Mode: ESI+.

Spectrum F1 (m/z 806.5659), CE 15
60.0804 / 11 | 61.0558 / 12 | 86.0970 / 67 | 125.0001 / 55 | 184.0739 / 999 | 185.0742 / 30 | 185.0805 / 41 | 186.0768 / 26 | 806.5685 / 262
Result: Level 3: PC 38:6 | C46H80NO8P | [M+H]+. Sum composition; the individual chains are not resolved. Eluted at 737 s.
Assigned peaks: m/z 86.0970 C5H12N+ | m/z 125.0001 C2H6O4P+ | m/z 184.0739 C5H15NO4P+ | m/z 185.0805 C9H13O4+ | m/z 806.5685 precursor

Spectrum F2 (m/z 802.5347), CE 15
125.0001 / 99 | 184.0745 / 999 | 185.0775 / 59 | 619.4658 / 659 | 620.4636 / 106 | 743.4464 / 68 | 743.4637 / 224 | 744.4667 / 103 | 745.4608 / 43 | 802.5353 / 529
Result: Composition C44H78NNaO8P+; not identified further. Class: Glycerophospholipids. (p = 0.94). Eluted at 738 s.
Assigned peaks: m/z 620.4636 C31H68NNaO7P+ | m/z 743.4637 C41H69NaO8P+ | m/z 802.5353 precursor

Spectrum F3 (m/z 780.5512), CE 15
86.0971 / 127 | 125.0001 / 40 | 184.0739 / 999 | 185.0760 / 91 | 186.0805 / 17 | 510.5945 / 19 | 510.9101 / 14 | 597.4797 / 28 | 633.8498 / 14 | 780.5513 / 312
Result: [M+H]+ of PC 36:5, C44H78NO8P (rule-based lipid annotation). Eluted at 741 s.
Assigned peaks: m/z 86.0971 C5H12N+ | m/z 125.0001 C2H6O4P+ | m/z 184.0739 C5H15NO4P+ | m/z 780.5513 precursor

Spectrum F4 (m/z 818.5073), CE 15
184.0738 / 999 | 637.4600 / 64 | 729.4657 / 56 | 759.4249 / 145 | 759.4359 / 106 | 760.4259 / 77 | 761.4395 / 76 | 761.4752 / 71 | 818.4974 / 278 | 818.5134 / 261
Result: Lipid PC 36:5 (C44H78NO8P, [M+K]+); chains and positions are not fixed. Another ion of the same compound would help confirm this. (p = 0.92). Eluted at 744 s.
Assigned peaks: m/z 729.4657 C41H71KO6P+ | m/z 759.4359 C41H69KO8P+ | m/z 818.5134 precursor

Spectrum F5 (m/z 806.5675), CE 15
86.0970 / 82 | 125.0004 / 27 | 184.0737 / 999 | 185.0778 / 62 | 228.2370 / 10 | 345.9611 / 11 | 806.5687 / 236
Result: PC 38:6, C46H80NO8P, [M+H]+; phosphatidylcholine by its class-specific fragments. Eluted at 745 s.
Assigned peaks: m/z 86.0970 C5H12N+ | m/z 184.0737 C5H15NO4P+ | m/z 806.5687 precursor

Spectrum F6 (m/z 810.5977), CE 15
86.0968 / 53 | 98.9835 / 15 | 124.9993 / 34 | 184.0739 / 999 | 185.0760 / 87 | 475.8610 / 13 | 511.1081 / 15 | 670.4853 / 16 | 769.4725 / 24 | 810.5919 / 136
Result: PC 38:4, C46H84NO8P, [M+H]+; phosphatidylcholine by its class-specific fragments. Eluted at 745 s.
Assigned peaks: m/z 86.0968 C5H12N+ | m/z 184.0739 C5H15NO4P+

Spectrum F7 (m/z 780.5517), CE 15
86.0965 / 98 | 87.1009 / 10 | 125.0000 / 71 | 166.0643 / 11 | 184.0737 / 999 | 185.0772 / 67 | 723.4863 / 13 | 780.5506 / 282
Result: PC 36:5, C44H78NO8P, [M+H]+; phosphatidylcholine by its class-specific fragments. Eluted at 750 s.
Assigned peaks: m/z 86.0965 C5H12N+ | m/z 125.0000 C2H6O4P+ | m/z 184.0737 C5H15NO4P+ | m/z 780.5506 precursor

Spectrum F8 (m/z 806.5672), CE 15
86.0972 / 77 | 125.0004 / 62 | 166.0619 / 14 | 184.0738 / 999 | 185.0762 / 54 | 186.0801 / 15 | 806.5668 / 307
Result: Fragments are those of a phosphatidylcholine. Mass fits PC 38:6, C46H80NO8P, as [M+H]+. Eluted at 753 s.
Assigned peaks: m/z 86.0972 C5H12N+ | m/z 125.0004 C2H6O4P+ | m/z 184.0738 C5H15NO4P+ | m/z 806.5668 precursor

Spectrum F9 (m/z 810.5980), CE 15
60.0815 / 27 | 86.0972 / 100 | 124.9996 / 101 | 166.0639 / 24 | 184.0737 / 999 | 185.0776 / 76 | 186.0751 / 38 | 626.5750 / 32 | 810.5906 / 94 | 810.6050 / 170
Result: Fragments are those of a phosphatidylcholine. Mass fits PC 38:4, C46H84NO8P, as [M+H]+. Eluted at 754 s.
Assigned peaks: m/z 86.0972 C5H12N+ | m/z 124.9996 C2H6O4P+ | m/z 184.0737 C5H15NO4P+ | m/z 810.6050 precursor

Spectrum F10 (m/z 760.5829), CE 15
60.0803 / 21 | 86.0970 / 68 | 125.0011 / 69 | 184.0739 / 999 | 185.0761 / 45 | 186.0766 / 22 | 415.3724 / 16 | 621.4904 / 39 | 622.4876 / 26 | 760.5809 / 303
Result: [M+H]+ of PC 34:1, C42H82NO8P (rule-based lipid annotation). Eluted at 755 s.
Assigned peaks: m/z 86.0970 C5H12N+ | m/z 125.0011 C2H6O4P+ | m/z 184.0739 C5H15NO4P+ | m/z 760.5809 precursor

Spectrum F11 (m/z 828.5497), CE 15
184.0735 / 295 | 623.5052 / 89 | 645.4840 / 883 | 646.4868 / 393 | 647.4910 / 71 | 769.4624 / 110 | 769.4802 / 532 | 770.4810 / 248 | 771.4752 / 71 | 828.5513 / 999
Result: Composition C46H80NNaO8P+; not identified further. Class: Glycerophospholipids. (p = 0.98). Eluted at 759 s.
Assigned peaks: m/z 645.4840 C34H71NaO7P+ | m/z 769.4802 C43H71NaO8P+ | m/z 828.5513 precursor

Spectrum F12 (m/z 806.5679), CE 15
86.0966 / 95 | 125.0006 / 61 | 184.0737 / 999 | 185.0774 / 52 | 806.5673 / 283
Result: Lipid PC 38:6 (C46H80NO8P, [M+H]+); chains and positions are not fixed. (p = 0.97). Eluted at 761 s.
Assigned peaks: m/z 86.0966 C5H12N+ | m/z 125.0006 C2H6O4P+ | m/z 184.0737 C5H15NO4P+ | m/z 806.5673 precursor

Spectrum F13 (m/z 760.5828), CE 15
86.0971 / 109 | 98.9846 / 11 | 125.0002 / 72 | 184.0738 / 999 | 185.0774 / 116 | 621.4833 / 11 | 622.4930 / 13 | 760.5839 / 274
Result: [M+H]+ of PC 34:1, C42H82NO8P (rule-based lipid annotation). Eluted at 762 s.
Assigned peaks: m/z 86.0971 C5H12N+ | m/z 125.0002 C2H6O4P+ | m/z 184.0738 C5H15NO4P+ | m/z 760.5839 precursor

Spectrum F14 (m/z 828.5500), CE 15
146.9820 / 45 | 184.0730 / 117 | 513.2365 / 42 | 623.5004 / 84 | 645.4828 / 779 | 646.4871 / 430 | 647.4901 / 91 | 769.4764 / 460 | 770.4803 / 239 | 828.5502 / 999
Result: Composition C46H80NNaO8P+; not identified further. Class: Glycerophospholipids. (p = 0.98). Eluted at 765 s.
Assigned peaks: m/z 146.9820 C2H5NaO4P+ | m/z 828.5502 precursor

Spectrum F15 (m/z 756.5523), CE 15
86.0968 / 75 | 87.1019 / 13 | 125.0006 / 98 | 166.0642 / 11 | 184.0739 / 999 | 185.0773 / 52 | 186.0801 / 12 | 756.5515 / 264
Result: Level 3: PC 34:3 | C42H78NO8P | [M+H]+. Eluted at 766 s.
Assigned peaks: m/z 86.0968 C5H12N+ | m/z 125.0006 C2H6O4P+ | m/z 184.0739 C5H15NO4P+ | m/z 756.5515 precursor

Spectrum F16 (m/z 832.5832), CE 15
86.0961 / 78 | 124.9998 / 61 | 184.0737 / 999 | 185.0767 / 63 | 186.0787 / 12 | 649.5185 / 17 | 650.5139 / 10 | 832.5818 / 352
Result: Fragments are those of a phosphatidylcholine. Mass fits PC 40:7, C48H82NO8P, as [M+H]+. Eluted at 770 s.
Assigned peaks: m/z 86.0961 C5H12N+ | m/z 124.9998 C2H6O4P+ | m/z 184.0737 C5H15NO4P+ | m/z 832.5818 precursor

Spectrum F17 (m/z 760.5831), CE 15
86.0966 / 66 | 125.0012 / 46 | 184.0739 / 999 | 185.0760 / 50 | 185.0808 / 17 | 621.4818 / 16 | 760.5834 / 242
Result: Level 3: PC 34:1 | C42H82NO8P | [M+H]+. Eluted at 771 s.
Assigned peaks: m/z 86.0966 C5H12N+ | m/z 125.0012 C2H6O4P+ | m/z 184.0739 C5H15NO4P+ | m/z 760.5834 precursor

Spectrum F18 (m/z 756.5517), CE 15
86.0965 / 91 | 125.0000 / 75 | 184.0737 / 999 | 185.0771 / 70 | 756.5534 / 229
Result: Ion C42H79NO8P+, likely [M+H]+ of C42H78NO8P; structure open. Class: Glycerophospholipids. (p = 0.98). Eluted at 775 s.
Assigned peaks: m/z 86.0965 C5H12N+ | m/z 125.0000 C2H6O4P+ | m/z 184.0737 C5H15NO4P+ | m/z 756.5534 precursor

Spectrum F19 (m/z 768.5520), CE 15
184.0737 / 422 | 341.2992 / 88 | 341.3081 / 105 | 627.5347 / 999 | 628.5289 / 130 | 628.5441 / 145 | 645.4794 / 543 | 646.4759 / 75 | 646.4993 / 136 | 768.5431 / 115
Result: Composition C43H79NO8P+; not identified further. Class: Glycerophospholipids. (p = 0.98). Eluted at 775 s.
Assigned peaks: m/z 184.0737 C5H15NO4P+ | m/z 341.3081 C24H39N+• | m/z 627.5347 C41H71O4+ | m/z 628.5441 C37H75NO4P+ | m/z 646.4993 C39H69NO4P+

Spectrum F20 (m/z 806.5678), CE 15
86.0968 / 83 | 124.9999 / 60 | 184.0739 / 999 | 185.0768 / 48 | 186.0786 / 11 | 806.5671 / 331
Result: Lipid: PC 38:6 (C46H80NO8P, [M+H]+). Eluted at 778 s.
Assigned peaks: m/z 86.0968 C5H12N+ | m/z 124.9999 C2H6O4P+ | m/z 184.0739 C5H15NO4P+ | m/z 806.5671 precursor

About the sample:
MS platform: Waters SYNAPT G2-S
